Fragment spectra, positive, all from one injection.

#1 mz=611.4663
strong (>30%): 259.206 [C18H27O+] 335.258 [C21H35O3+] 611.468 [C39H63O5+ precursor]
medium (5-30%): 67.055 [C5H7+] 81.070 [C6H9+] 93.071 [C7H9+] 95.086 [C7H11+] 107.086 [C8H11+] 119.086 [C9H11+] 121.101 [C9H13+] 133.101 [C10H13+] 135.117 [C10H15+] 147.117 [C11H15+] 149.132 [C11H17+] 159.117 [C12H15+] 161.132 [C12H17+] 241.196 333.242 [C21H33O3+]
Interpretation: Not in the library, but it fragments like DG 36:6 offset by -2.0157 = -H2. Formula C39H62O5, [M+H]+. The link is tentative. Retention time: 470 s.

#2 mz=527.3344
strong (>30%): 509.324 [C30H46NaO5+ loss of H2O] 527.334 [C30H48NaO6+ precursor]
medium (5-30%): 89.060 465.334 [C29H46NaO3+ loss of CH2O3]
weak (<5%): 57.071 [C4H9+] 71.086 [C5H11+] 85.102 [C6H13+] 90.063 133.086 134.089 177.112 327.201 328.204 424.950 491.315 510.409
Interpretation: C30H48NaO6+; most likely C30H48O6 as [M+Na]+. No structure assigned. (p = 0.99). Retention time: 470 s.

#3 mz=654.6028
strong (>30%): 60.045 [C2H6NO+] 262.253 [C18H32N+] 280.263 [C18H34NO+] 636.592 [C40H78NO4+ loss of H2O]
medium (5-30%): 81.071 [C6H9+] 95.086 [C7H11+] 119.086 [C9H11+] 133.101 [C10H13+] 245.226 [C18H29+] 263.237 [C18H31O+] 298.274 [C18H36NO2+] 316.285 [C18H38NO3+] 356.352 [C22H46NO2+] 600.571 [C40H74NO2+ loss of 3 H2O] 618.582 [C40H76NO3+ loss of 2 H2O] 654.602 [C40H80NO5+ precursor]
weak (<5%): 83.086 [C6H11+] 109.101 [C8H13+]
Interpretation: C40H80NO5+; most likely C40H79NO5 as [M+H]+. No structure assigned. Class: Sphingolipids. (p = 1.00). Retention time: 469 s.

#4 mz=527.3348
strong (>30%): 527.334 [C30H48NaO6+ precursor]
medium (5-30%): 465.334 [C29H46NaO3+ loss of CH2O3] 509.324 [C30H46NaO5+ loss of H2O]
weak (<5%): 379.206 465.280 491.313
Interpretation: C30H48NaO6+; most likely C30H48O6 as [M+Na]+. No structure assigned. (p = 0.98). Retention time: 465 s.

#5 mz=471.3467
strong (>30%): 95.086 [C7H11+] 107.086 [C8H11+] 109.102 [C8H13+] 119.086 [C9H11+] 121.101 [C9H13+] 127.112 [C8H15O+] 133.101 [C10H13+] 135.117 [C10H15+] 147.117 [C11H15+] 149.132 [C11H17+] 159.117 [C12H15+] 161.132 [C12H17+] 173.133 [C13H17+] 187.148 [C14H19+] 215.179 [C16H23+] 435.326 [C30H43O2+ loss of 2 H2O] 453.336 [C30H45O3+ loss of H2O] 471.347 [C30H47O4+ precursor]
Interpretation: The ion is C30H47O4+. (p = 1.00). Retention time: 464 s.

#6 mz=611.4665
strong (>30%): 259.206 [C18H27O+] 335.258 [C21H35O3+] 611.468 [C39H63O5+ precursor]
medium (5-30%): 67.055 [C5H7+] 81.070 [C6H9+] 93.070 [C7H9+] 95.086 [C7H11+] 109.101 [C8H13+] 121.101 [C9H13+] 133.101 [C10H13+] 135.117 [C10H15+] 147.117 [C11H15+] 161.133 [C12H17+] 173.132 [C13H17+] 241.196 277.180 333.242 [C21H33O3+] 593.458
Interpretation: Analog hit: DG 36:6 | [M+H]+ | delta -2.0157 | -H2. Likely C39H62O5, observed as [M+H]+. Treat the relationship as a lead only. Retention time: 478 s.

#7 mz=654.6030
strong (>30%): 60.045 [C2H6NO+] 262.253 [C18H32N+] 280.263 [C18H34NO+] 636.593 [C40H78NO4+ loss of H2O]
medium (5-30%): 81.070 [C6H9+] 83.086 [C6H11+] 95.086 [C7H11+] 119.086 [C9H11+] 133.101 [C10H13+] 245.226 [C18H29+] 263.237 [C18H31O+] 298.274 [C18H36NO2+] 356.353 [C22H46NO2+] 600.574 [C40H74NO2+ loss of 3 H2O] 618.581 [C40H76NO3+ loss of 2 H2O] 654.600 [C40H80NO5+ precursor]
weak (<5%): 121.102 [C9H13+] 250.252 [C17H32N+]
Interpretation: C40H80NO5+; most likely C40H79NO5 as [M+H]+. No structure assigned. Class: Sphingolipids. (p = 1.00). Retention time: 477 s.

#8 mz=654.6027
strong (>30%): 60.045 [C2H6NO+] 262.253 [C18H32N+] 280.263 [C18H34NO+] 636.592 [C40H78NO4+ loss of H2O]
medium (5-30%): 81.070 [C6H9+] 95.086 [C7H11+] 133.101 [C10H13+] 245.225 263.237 [C18H31O+] 298.274 [C18H36NO2+] 356.353 [C22H46NO2+] 600.569 618.582 [C40H76NO3+ loss of 2 H2O] 654.600 [C40H80NO5+ precursor]
weak (<5%): 109.101 119.086 [C9H11+] 121.101 316.284 [C18H38NO3+]
Interpretation: C40H80NO5+; most likely C40H79NO5 as [M+H]+. No structure assigned. Class: Sphingolipids. (p = 1.00). Retention time: 480 s.

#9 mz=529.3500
strong (>30%): 529.350 [C30H50NaO6+ precursor]
medium (5-30%): 467.349 [C29H48NaO3+ loss of CH2O3] 511.339 [C30H48NaO5+ loss of H2O]
weak (<5%): 449.339 [C29H46NaO2+ loss of CH4O4] 493.328
Interpretation: C30H50NaO6+; most likely C30H50O6 as [M+Na]+. No structure assigned. (p = 0.99). Retention time: 463 s.

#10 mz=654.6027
strong (>30%): 60.045 [C2H6NO+] 262.253 [C18H32N+] 280.263 [C18H34NO+] 298.274 [C18H36NO2+] 636.592 [C40H78NO4+ loss of H2O]
medium (5-30%): 81.070 [C6H9+] 95.086 [C7H11+] 121.102 [C9H13+] 133.101 [C10H13+] 245.226 [C18H29+] 263.237 [C18H31O+] 316.284 [C18H38NO3+] 356.352 [C22H46NO2+] 600.573 [C40H74NO2+ loss of 3 H2O] 618.581 [C40H76NO3+ loss of 2 H2O] 654.600 [C40H80NO5+ precursor]
weak (<5%): 109.101 [C8H13+] 119.086 [C9H11+]
Interpretation: C40H80NO5+; most likely C40H79NO5 as [M+H]+. No structure assigned. Class: Sphingolipids. (p = 1.00). Retention time: 467 s.

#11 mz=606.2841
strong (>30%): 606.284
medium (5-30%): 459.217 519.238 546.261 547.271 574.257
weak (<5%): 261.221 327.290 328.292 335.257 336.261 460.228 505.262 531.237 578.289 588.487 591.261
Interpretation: Not annotated. Retention time: 477 s.

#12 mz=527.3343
strong (>30%): 527.334 [C30H48NaO6+ precursor]
medium (5-30%): 465.334 [C29H46NaO3+ loss of CH2O3] 509.324 [C30H46NaO5+ loss of H2O]
weak (<5%): 89.060 113.000 133.086 191.106 465.285 491.314
Interpretation: C30H48NaO6+; most likely C30H48O6 as [M+Na]+. No structure assigned. (p = 0.99). Retention time: 466 s.

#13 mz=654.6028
strong (>30%): 60.045 [C2H6NO+] 262.253 [C18H32N+] 280.263 [C18H34NO+] 636.592 [C40H78NO4+ loss of H2O]
medium (5-30%): 81.070 [C6H9+] 95.086 [C7H11+] 119.086 [C9H11+] 133.101 [C10H13+] 245.226 [C18H29+] 263.237 [C18H31O+] 298.274 [C18H36NO2+] 316.284 [C18H38NO3+] 356.352 [C22H46NO2+] 600.570 618.582 [C40H76NO3+ loss of 2 H2O] 654.602 [C40H80NO5+ precursor]
weak (<5%): 121.101 [C9H13+] 250.253 [C17H32N+]
Interpretation: C40H80NO5+; most likely C40H79NO5 as [M+H]+. No structure assigned. Class: Sphingolipids. (p = 1.00). Retention time: 464 s.

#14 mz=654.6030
strong (>30%): 60.045 [C2H6NO+] 262.253 [C18H32N+] 280.263 [C18H34NO+] 298.274 [C18H36NO2+] 636.592 [C40H78NO4+ loss of H2O]
medium (5-30%): 81.070 [C6H9+] 90.056 [C3H8NO2+] 95.086 [C7H11+] 119.086 [C9H11+] 121.102 [C9H13+] 133.101 [C10H13+] 245.227 [C18H29+] 263.237 [C18H31O+] 316.286 [C18H38NO3+] 356.353 [C22H46NO2+] 600.574 [C40H74NO2+ loss of 3 H2O] 618.582 [C40H76NO3+ loss of 2 H2O] 654.603 [C40H80NO5+ precursor]
Interpretation: C40H80NO5+; most likely C40H79NO5 as [M+H]+. No structure assigned. Class: Sphingolipids. (p = 1.00). Retention time: 481 s.

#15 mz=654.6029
strong (>30%): 60.045 [C2H6NO+] 262.253 [C18H32N+] 280.263 [C18H34NO+] 298.274 [C18H36NO2+] 636.592 [C40H78NO4+ loss of H2O]
medium (5-30%): 81.071 [C6H9+] 95.086 [C7H11+] 109.102 [C8H13+] 119.086 [C9H11+] 121.101 [C9H13+] 133.101 [C10H13+] 245.226 [C18H29+] 263.237 [C18H31O+] 356.353 [C22H46NO2+] 398.363 [C24H48NO3+] 600.573 [C40H74NO2+ loss of 3 H2O] 618.581 [C40H76NO3+ loss of 2 H2O] 654.603 [C40H80NO5+ precursor]
Interpretation: C40H80NO5+; most likely C40H79NO5 as [M+H]+. No structure assigned. Class: Sphingolipids. (p = 1.00). Retention time: 478 s.

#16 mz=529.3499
strong (>30%): 529.350 [C30H50NaO6+ precursor]
medium (5-30%): 467.349 [C29H48NaO3+ loss of CH2O3] 511.339 [C30H48NaO5+ loss of H2O]
weak (<5%): 449.337 [C29H46NaO2+ loss of CH4O4] 493.329
Interpretation: C30H50NaO6+; most likely C30H50O6 as [M+Na]+. No structure assigned. (p = 0.99). Retention time: 465 s.

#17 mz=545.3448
strong (>30%): 545.345 [C30H50NaO7+ precursor]
medium (5-30%): 483.345 [C29H48NaO4+ loss of CH2O3] 527.334 [C30H48NaO6+ loss of H2O]
weak (<5%): 127.039 293.284 [C20H37O+] 347.218 [C19H32NaO4+] 423.233
Interpretation: C30H50NaO7+; most likely C30H50O7 as [M+Na]+. No structure assigned. (p = 0.97). Retention time: 473 s.

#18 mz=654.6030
strong (>30%): 60.045 [C2H6NO+] 262.253 [C18H32N+] 280.263 [C18H34NO+] 636.592 [C40H78NO4+ loss of H2O]
medium (5-30%): 81.070 [C6H9+] 95.086 [C7H11+] 119.086 [C9H11+] 121.101 [C9H13+] 133.102 [C10H13+] 245.226 [C18H29+] 263.237 [C18H31O+] 298.274 [C18H36NO2+] 316.285 [C18H38NO3+] 356.351 [C22H46NO2+] 600.572 [C40H74NO2+ loss of 3 H2O] 618.582 [C40H76NO3+ loss of 2 H2O] 654.602 [C40H80NO5+ precursor]
weak (<5%): 97.102 [C7H13+]
Interpretation: C40H80NO5+; most likely C40H79NO5 as [M+H]+. No structure assigned. (p = 1.00). Retention time: 476 s.

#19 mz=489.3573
strong (>30%): 93.070 [C7H9+] 95.086 [C7H11+] 107.086 [C8H11+] 109.101 [C8H13+] 119.086 [C9H11+] 121.101 [C9H13+] 127.112 [C8H15O+] 133.101 [C10H13+] 135.117 [C10H15+] 145.101 [C11H13+] 147.117 [C11H15+] 149.132 [C11H17+] 153.127 [C10H17O+] 159.117 [C12H15+] 161.133 [C12H17+] 187.148 [C14H19+] 435.325 [C30H43O2+ loss of 3 H2O] 453.336 [C30H45O3+ loss of 2 H2O]
Interpretation: The ion is C30H49O5+. (p = 1.00). Retention time: 465 s.

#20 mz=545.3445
strong (>30%): 195.099 [C9H16NaO3+] 527.334 [C30H48NaO6+ loss of H2O] 545.345 [C30H50NaO7+ precursor]
medium (5-30%): 138.029 277.178 [C15H26NaO3+] 399.287 [C24H40NaO3+] 465.334 [C29H46NaO3+ loss of CH4O4] 483.344 [C29H48NaO4+ loss of CH2O3] 509.323
weak (<5%): 206.092 207.062 [C9H12NaO4+] 273.145 289.140 345.237 355.224 373.233 413.301 513.319
Interpretation: C30H50NaO7+; most likely C30H50O7 as [M+Na]+. No structure assigned. (p = 0.99). Retention time: 466 s.

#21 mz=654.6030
strong (>30%): 60.045 [C2H6NO+] 262.253 [C18H32N+] 280.263 [C18H34NO+] 298.274 [C18H36NO2+] 636.592 [C40H78NO4+ loss of H2O]
medium (5-30%): 81.070 [C6H9+] 95.086 [C7H11+] 109.102 [C8H13+] 119.086 [C9H11+] 133.101 [C10H13+] 245.226 [C18H29+] 263.237 [C18H31O+] 316.284 [C18H38NO3+] 356.352 [C22H46NO2+] 618.582 [C40H76NO3+ loss of 2 H2O] 654.603 [C40H80NO5+ precursor]
weak (<5%): 90.055 [C3H8NO2+] 600.573 [C40H74NO2+ loss of 3 H2O]
Interpretation: C40H80NO5+; most likely C40H79NO5 as [M+H]+. No structure assigned. Class: Sphingolipids. (p = 1.00). Retention time: 465 s.

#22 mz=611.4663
strong (>30%): 259.206 [C18H27O+] 335.258 [C21H35O3+] 611.469 [C39H63O5+ precursor]
medium (5-30%): 67.055 [C5H7+] 81.070 [C6H9+] 93.070 [C7H9+] 95.086 [C7H11+] 107.086 [C8H11+] 109.102 [C8H13+] 121.101 [C9H13+] 133.101 [C10H13+] 135.117 [C10H15+] 147.117 [C11H15+] 159.117 [C12H15+] 161.133 [C12H17+] 173.133 [C13H17+] 241.196 333.242 [C21H33O3+]
Interpretation: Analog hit: DG 36:6 | [M+H]+ | delta -2.0157 | -H2. Formula C39H62O5, [M+H]+. Reads as two fewer hydrogens (one more ring or double bond). Treat the relationship as a lead only. Retention time: 472 s.

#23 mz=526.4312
strong (>30%): 89.060 133.086 177.112 327.201 [C14H31O8+] 509.405 [C27H57O8+ loss of NH3]
medium (5-30%): 85.102 [C6H13+] 99.117 [C7H15+] 113.133 [C8H17+] 221.138 239.148 [C10H23O6+] 271.263 [C17H35O2+] 283.174 [C12H27O7+] 315.289 526.434 [C27H60NO8+ precursor]
weak (<5%): 97.102 111.117 [C8H15+] 117.091 [C6H13O2+] 127.148
Interpretation: C27H60NO8+; most likely C27H56O8 as [M+NH4]+. No structure assigned. Class: Organooxygen compounds. (p = 0.94). Retention time: 472 s.
Candidates for C27H56O8 [M+NH4]+, with the chance of each: 19% CCCCCCCCCCCCCOCCOCCOCCOCCOCCOCCOCCO; 10% CCCCCCCCCCCC(C)OCCOCCOCCOCCOCCOCCOCCO (in silico); 71% other

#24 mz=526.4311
strong (>30%): 89.060 133.086 177.112 327.201 [C14H31O8+] 509.405 [C27H57O8+ loss of NH3]
medium (5-30%): 85.102 [C6H13+] 99.117 [C7H15+] 113.133 [C8H17+] 117.092 [C6H13O2+] 127.149 [C9H19+] 221.138 271.263 [C17H35O2+] 283.175 [C12H27O7+] 315.289 526.432 [C27H60NO8+ precursor]
weak (<5%): 111.117 [C8H15+] 125.133 239.148 [C10H23O6+]
Interpretation: C27H60NO8+; most likely C27H56O8 as [M+NH4]+. No structure assigned. Class: Organooxygen compounds. (p = 0.94). Retention time: 471 s.
Candidates for C27H56O8 [M+NH4]+, with the chance of each: 19% CCCCCCCCCCCCCOCCOCCOCCOCCOCCOCCOCCO; 10% CCCCCCCCCCCC(C)OCCOCCOCCOCCOCCOCCOCCO (in silico); 71% other

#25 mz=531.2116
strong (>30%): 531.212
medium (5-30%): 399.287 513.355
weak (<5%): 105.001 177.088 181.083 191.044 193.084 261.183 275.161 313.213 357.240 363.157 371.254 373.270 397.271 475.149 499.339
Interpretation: Unassigned. Retention time: 466 s.

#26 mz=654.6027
strong (>30%): 60.045 [C2H6NO+] 262.253 [C18H32N+] 280.263 [C18H34NO+] 298.274 [C18H36NO2+] 636.592 [C40H78NO4+ loss of H2O]
medium (5-30%): 81.070 [C6H9+] 95.086 [C7H11+] 119.086 [C9H11+] 121.101 [C9H13+] 133.101 [C10H13+] 245.226 [C18H29+] 263.237 [C18H31O+] 316.284 [C18H38NO3+] 356.352 [C22H46NO2+] 600.570 [C40H74NO2+ loss of 3 H2O] 618.582 [C40H76NO3+ loss of 2 H2O] 654.600 [C40H80NO5+ precursor]
weak (<5%): 97.102 [C7H13+]
Interpretation: C40H80NO5+; most likely C40H79NO5 as [M+H]+. No structure assigned. Class: Sphingolipids. (p = 1.00). Retention time: 468 s.

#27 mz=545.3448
strong (>30%): 411.250 [C24H36NaO4+] 545.343 [C30H50NaO7+ precursor]
medium (5-30%): 138.029 183.099 [C8H16NaO3+] 273.146 [C15H22NaO3+] 295.202 [C19H28NaO+] 313.213 [C19H30NaO2+] 367.224 [C22H32NaO3+] 385.235 [C22H34NaO4+] 393.239 399.287 [C24H40NaO3+] 465.333 [C29H46NaO3+ loss of CH4O4] 483.345 [C29H48NaO4+ loss of CH2O3] 509.323 513.321 [C29H46NaO6+ loss of CH4O] 527.333 [C30H48NaO6+ loss of H2O]
weak (<5%): 245.152 [C14H22NaO2+] 291.156
Interpretation: C30H50NaO7+; most likely C30H50O7 as [M+Na]+. No structure assigned. (p = 0.96). Retention time: 464 s.

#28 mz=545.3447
strong (>30%): 399.287 [C24H40NaO3+] 527.334 [C30H48NaO6+ loss of H2O] 545.345 [C30H50NaO7+ precursor]
medium (5-30%): 194.128 195.099 [C9H16NaO3+] 207.063 [C9H12NaO4+] 277.177 [C15H26NaO3+] 289.141 [C15H22NaO4+] 373.272 [C22H38NaO3+] 465.333 [C29H46NaO3+ loss of CH4O4] 483.344 [C29H48NaO4+ loss of CH2O3] 509.324 511.339
weak (<5%): 138.029 195.063 [C8H12NaO4+] 261.183 [C15H26NaO2+] 413.301 [C25H42NaO3+] 513.319 [C29H46NaO6+ loss of CH4O]
Interpretation: C30H50NaO7+; most likely C30H50O7 as [M+Na]+. No structure assigned. (p = 0.96). Retention time: 465 s.

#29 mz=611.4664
strong (>30%): 259.206 [C18H27O+] 335.258 [C21H35O3+] 611.468 [C39H63O5+ precursor]
medium (5-30%): 67.055 [C5H7+] 81.070 [C6H9+] 95.086 [C7H11+] 107.086 [C8H11+] 109.101 [C8H13+] 119.086 [C9H11+] 121.101 [C9H13+] 133.101 [C10H13+] 135.117 [C10H15+] 147.117 [C11H15+] 159.117 [C12H15+] 161.132 [C12H17+] 173.132 [C13H17+] 241.196 333.243 [C21H33O3+]
Interpretation: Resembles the [M+H]+ spectrum of DG 36:6 (m/z 613.4827); the precursor differs by -H2. So [M+H]+ of C39H62O5. Reads as two fewer hydrogens (one more ring or double bond). The link is tentative. Retention time: 473 s.

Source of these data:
Sample origin: Rhus copallinum
MS platform: Orbitrap Fusion
Setting: botanical garden, adult live plants
Material: stem
Study: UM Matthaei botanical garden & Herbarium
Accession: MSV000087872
